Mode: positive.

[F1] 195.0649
195.064 [100] (C10H11O4+ (precursor))
177.054 [7] (C10H9O3+)
167.069 [3] (C9H11O3+)
167.033 [68] (C8H7O4+)
149.059 [3] (C9H9O2+)
133.085 [6]
89.059 [12]
Interpretation: The ion is C10H11O4+. Confidence 1.00. Eluted at 2.4 min.

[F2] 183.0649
183.064 [64] (C9H11O4+ (precursor))
165.054 [100] (C9H9O3+)
137.059 [9] (C8H9O2+)
137.023 [98] (C7H5O3+)
123.080 [6]
123.044 [5] (C7H7O2+)
111.044 [11] (C6H7O2+)
73.028 [11] (C3H5O2+)
Interpretation: C9H11O4+; most likely C9H10O4 as [M+H]+. No structure assigned. Confidence 0.98. Eluted at 2.1 min.

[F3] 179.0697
179.070 [69] (C10H11O3+ (precursor))
151.038 [100] (C8H7O3+)
149.059 [5] (C9H9O2+)
Interpretation: The ion is C10H11O3+. Confidence 1.00. Eluted at 3.0 min.

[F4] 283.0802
283.080 [39] (C13H15O7+ (precursor))
265.069 [15] (C13H13O6+)
265.034 [4]
255.028 [5]
254.959 [7]
251.053 [5] (C12H11O6+)
247.059 [5] (C13H11O5+)
238.963 [15]
237.038 [10] (C11H9O6+)
235.059 [6] (C12H11O5+)
223.024 [5]
219.064 [16] (C12H11O4+)
219.031 [5]
207.066 [6]
195.066 [4]
195.029 [5] (C9H7O5+)
193.049 [7] (C10H9O4+)
165.018 [10] (C8H5O4+)
139.039 [16] (C7H7O3+)
121.028 [100] (C7H5O2+)
97.029 [6] (C5H5O2+)
Interpretation: The ion is C13H15O7+. Confidence 1.00. Eluted at 1.6 min.

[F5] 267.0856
267.085 [100] (C13H15O6+ (precursor))
249.149 [7]
249.074 [37]
249.038 [25]
249.002 [9]
239.054 [6] (C11H11O6+)
239.034 [10]
237.074 [30] (C12H13O5+)
235.022 [7]
231.065 [14] (C13H11O4+)
231.028 [7]
225.126 [9]
221.079 [13]
221.043 [20] (C11H9O5+)
219.064 [52] (C12H11O4+)
209.044 [8] (C10H9O5+)
207.064 [25] (C11H11O4+)
207.027 [13] (C10H7O5+)
205.049 [6] (C11H9O4+)
203.069 [13] (C12H11O3+)
203.033 [7] (C11H7O4+)
195.064 [7] (C10H11O4+)
195.028 [10] (C9H7O5+)
193.049 [10] (C10H9O4+)
191.070 [23] (C11H11O3+)
179.070 [7] (C10H11O3+)
179.033 [11] (C9H7O4+)
177.054 [17] (C10H9O3+)
167.033 [6] (C8H7O4+)
153.099 [6]
153.054 [7] (C8H9O3+)
151.111 [5] (C10H15O+)
151.039 [9] (C8H7O3+)
121.028 [24] (C7H5O2+)
100.075 [9]
98.984 [19]
Interpretation: The ion is C13H15O6+. Confidence 0.99. Eluted at 2.0 min.

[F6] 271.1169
271.116 [43] (C13H19O6+ (precursor))
253.106 [24] (C13H17O5+)
253.049 [24]
253.014 [6]
243.064 [19]
243.028 [8]
231.028 [7]
229.049 [6]
227.091 [7] (C11H15O5+)
227.070 [8]
225.076 [44] (C11H13O5+)
225.055 [15]
217.049 [9]
215.070 [8]
213.018 [20]
209.080 [19] (C11H13O4+)
199.095 [8] (C10H15O4+)
199.075 [9] (C13H11O2+)
199.039 [19]
197.060 [6]
181.086 [15] (C10H13O3+)
181.049 [41] (C9H9O4+)
173.080 [5] (C8H13O4+)
171.080 [7] (C12H11O+)
155.070 [100] (C8H11O3+)
153.054 [27] (C8H9O3+)
140.046 [33] (C7H8O3+•)
125.059 [8] (C7H9O2+)
123.044 [15] (C7H7O2+)
117.054 [47] (C5H9O3+)
111.044 [6] (C6H7O2+)
107.049 [50] (C7H7O+)
99.044 [23] (C5H7O2+)
91.038 [5] (C3H7O3+)
73.028 [14] (C3H5O2+)
Interpretation: Tentative composition C13H19O6+. Confidence 0.63. Eluted at 3.7 min.

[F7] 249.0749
249.074 [100] (C13H13O5+ (precursor))
243.966 [10]
231.174 [4]
231.137 [5]
231.064 [12] (C13H11O4+)
231.028 [8]
221.042 [7]
219.064 [73] (C12H11O4+)
205.049 [3] (C11H9O4+)
203.069 [32] (C12H11O3+)
203.033 [8] (C11H7O4+)
199.037 [5] (C12H7O3+)
193.085 [4] (C11H13O3+)
193.048 [3] (C10H9O4+)
191.069 [74] (C11H11O3+)
190.062 [40] (C11H10O3+•)
189.090 [4]
189.054 [5] (C11H9O3+)
179.034 [5] (C9H7O4+)
177.054 [45] (C10H9O3+)
176.046 [10] (C10H8O3+•)
175.075 [12] (C11H11O2+)
163.075 [10] (C10H11O2+)
161.059 [4] (C10H9O2+)
159.044 [3] (C10H7O2+)
145.064 [3] (C10H9O+)
143.049 [5] (C10H7O+)
131.048 [10] (C9H7O+)
121.028 [3] (C7H5O2+)
Interpretation: The ion is C13H13O5+. Confidence 1.00. Eluted at 1.9 min.

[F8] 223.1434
223.144 [100] (C12H19N2O2+ (precursor))
96.080 [95] (C6H10N+)
Interpretation: The ion is C12H19N2O2+. Confidence 0.98. Eluted at 1.2 min.

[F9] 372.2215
327.200 [27] (C14H31O8+)
283.175 [7] (C12H27O7+)
239.148 [6] (C10H23O6+)
205.107 [6]
177.112 [27] (C8H17O4+)
133.085 [100] (C6H13O3+)
117.054 [6] (C5H9O3+)
107.070 [6] (C4H11O3+)
89.059 [76] (C4H9O2+)
87.044 [6] (C4H7O2+)
73.028 [42] (C3H5O2+)
Interpretation: C15H34NO9+; most likely C15H30O9 as [M+NH4]+. No structure assigned. Likely class: Carboxylic acids and derivatives. Confidence 0.98. Eluted at 3.6 min.
Ranked candidates for C15H30O9 [M+NH4]+: O=COCCOCCOCCOCCOCCOCCOCCO (in silico) 0.22; O=C(O)CCOCCOCCOCCOCCOCCOCCO 0.05; not listed 0.73

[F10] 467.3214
467.320 [33] (C24H43N4O5+ (precursor))
449.311 [100] (C24H41N4O4+)
354.237 [76] (C18H32N3O4+)
353.253 [6] (C18H33N4O3+)
337.211 [43] (C18H29N2O4+)
336.227 [18] (C18H30N3O3+)
244.201 [7] (C12H26N3O2+)
228.159 [8] (C12H22NO3+)
227.175 [20] (C12H23N2O2+)
224.128 [6] (C12H18NO3+)
210.148 [31] (C12H20NO2+)
209.164 [4] (C12H21N2O+)
97.064 [7] (C6H9O+)
96.080 [20] (C6H10N+)
Interpretation: C24H43N4O5+; most likely C24H42N4O5 as [M+H]+. No structure assigned. Confidence 0.79. Eluted at 3.6 min.

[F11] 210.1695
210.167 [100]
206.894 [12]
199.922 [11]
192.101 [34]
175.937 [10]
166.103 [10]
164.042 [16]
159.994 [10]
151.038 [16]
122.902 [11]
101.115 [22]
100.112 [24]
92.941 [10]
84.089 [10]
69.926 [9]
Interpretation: Not annotated. Eluted at 1.8 min.

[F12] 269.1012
269.099 [49] (C13H17O6+ (precursor))
251.089 [20] (C13H15O5+)
251.054 [6]
241.049 [9]
233.080 [34] (C13H13O4+)
223.059 [29] (C11H11O5+)
221.081 [7] (C12H13O4+)
215.070 [5] (C13H11O3+)
209.044 [5] (C10H9O5+)
205.085 [24] (C12H13O3+)
203.070 [100] (C12H11O3+)
191.070 [22] (C11H11O3+)
189.090 [8] (C12H13O2+)
181.083 [4]
181.049 [16] (C9H9O4+)
179.070 [7] (C10H11O3+)
177.090 [5] (C11H13O2+)
167.069 [4] (C9H11O3+)
161.059 [4] (C10H9O2+)
151.038 [8] (C8H7O3+)
149.059 [12] (C9H9O2+)
Interpretation: Tentative composition C13H17O6+. Confidence 0.79. Eluted at 2.2 min.

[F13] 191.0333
191.033 [100] (C10H7O4+ (precursor))
173.023 [14]
163.075 [1]
163.038 [2] (C9H7O3+)
147.043 [1] (C9H7O2+)
107.049 [1] (C7H7O+)
Interpretation: C10H7O4+; most likely C10H6O4 as [M+H]+. No structure assigned. Confidence 0.97. Eluted at 2.8 min.
Ranked candidates for C10H6O4 [M+H]+: Coumarin-3-carboxylic acid, O=C(O)c1cc2ccccc2oc1=O 0.43; not listed 0.57

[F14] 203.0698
203.069 [100] (C12H11O3+ (precursor))
185.023 [55]
175.075 [7] (C11H11O2+)
175.038 [37] (C10H7O3+)
161.023 [8] (C9H5O3+)
159.044 [7] (C10H7O2+)
157.028 [99]
149.023 [7] (C8H5O3+)
147.044 [74] (C9H7O2+)
133.028 [35] (C8H5O2+)
131.049 [39] (C9H7O+)
129.033 [5] (C9H5O+)
Interpretation: The ion is C12H11O3+. Confidence 1.00. Eluted at 2.3 min.

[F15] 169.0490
169.049 [100] (C8H9O4+ (precursor))
154.025 [5]
141.054 [53] (C7H9O3+)
126.031 [5]
125.059 [3] (C7H9O2+)
111.044 [5] (C6H7O2+)
109.028 [14] (C6H5O2+)
Interpretation: C8H9O4+; most likely C8H8O4 as [M+H]+. No structure assigned. Confidence 0.84. Eluted at 2.9 min.
Ranked candidates for C8H8O4 [M+H]+: 2,6-Dimethoxyquinone, COC1=CC(=O)C=C(OC)C1=O 0.30; 2,5-Dimethoxy-1,4-benzoquinone, COC1=CC(=O)C(OC)=CC1=O 0.17; 4,5-dimethoxycyclohexa-3,5-diene-1,2-dione, COC1=CC(=O)C(=O)C=C1OC 0.09; 3,5-dimethoxycyclohexa-3,5-diene-1,2-dione, COC1=CC(=O)C(=O)C(OC)=C1 0.05; not listed 0.39

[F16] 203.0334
203.033 [100] (C11H7O4+ (precursor))
185.023 [27]
175.038 [16] (C10H7O3+)
161.023 [3] (C9H5O3+)
159.043 [3] (C10H7O2+)
157.028 [46]
149.023 [2] (C8H5O3+)
147.044 [34] (C9H7O2+)
133.028 [15] (C8H5O2+)
131.049 [19] (C9H7O+)
129.033 [2] (C9H5O+)
Interpretation: C11H7O4+; most likely C11H6O4 as [M+H]+. No structure assigned. Confidence 0.94. Eluted at 2.5 min.
Ranked candidates: Xanthotoxol, O=c1ccc2cc3ccoc3c(O)c2o1 as [M+H]+ 0.12; 9aH-furo[3,2-g]isochromene-2,9-dione, O=C1C=C2C=C3C=COC=C3C(=O)C2O1 as [M+H]+ 0.09; 2-(3-carboxyprop-2-enoyl)benzoic acid, O=C(O)C=CC(=O)c1ccccc1C(=O)O as [M+H-H2O]+ 0.05; 3aH-furo[2,3-c]chromene-2,4-dione, O=C1C=C2c3ccccc3OC(=O)C2O1 as [M+H]+ 0.03; O=C1C=CC2(O1)OC(=O)c1ccccc12 as [M+H]+ (in silico) 0.03; not listed 0.68

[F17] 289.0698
289.070 [46] (C15H13O6+ (precursor))
271.059 [35] (C15H11O5+)
271.023 [7]
268.992 [6]
261.074 [9] (C14H13O5+)
261.034 [6]
251.018 [29]
245.043 [5] (C13H9O5+)
243.064 [13] (C14H11O4+)
243.029 [8]
233.007 [100]
229.050 [11]
225.054 [4] (C14H9O3+)
219.029 [7] (C11H7O5+)
215.071 [6]
215.034 [8] (C12H7O4+)
201.054 [5] (C12H9O3+)
193.013 [9] (C9H5O5+)
149.023 [10] (C8H5O3+)
Interpretation: The ion is C15H13O6+. Confidence 0.97. Eluted at 3.3 min.

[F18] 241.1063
241.106 [60] (C12H17O5+ (precursor))
223.096 [61] (C12H15O4+)
223.060 [4]
195.065 [100] (C10H11O4+)
179.070 [10] (C10H11O3+)
169.085 [18] (C9H13O3+)
151.075 [59] (C9H11O2+)
151.039 [28] (C8H7O3+)
125.059 [50] (C7H9O2+)
123.044 [13] (C7H7O2+)
121.064 [5] (C8H9O+)
117.054 [18] (C5H9O3+)
111.044 [4] (C6H7O2+)
99.044 [9] (C5H7O2+)
95.049 [4] (C6H7O+)
73.028 [15] (C3H5O2+)
Interpretation: C12H17O5+; most likely C12H16O5 as [M+H]+. No structure assigned. Confidence 0.95. Eluted at 3.1 min.

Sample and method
Source given for the study: environmental samples
MS platform: LTQ Orbitrap Elite
Preparation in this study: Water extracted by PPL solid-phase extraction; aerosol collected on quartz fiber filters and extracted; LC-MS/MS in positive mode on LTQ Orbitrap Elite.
Latitude and longitude as deposited: 32.87 N, 117.25 W
Setting: coastal air
Material: aerosol
Method: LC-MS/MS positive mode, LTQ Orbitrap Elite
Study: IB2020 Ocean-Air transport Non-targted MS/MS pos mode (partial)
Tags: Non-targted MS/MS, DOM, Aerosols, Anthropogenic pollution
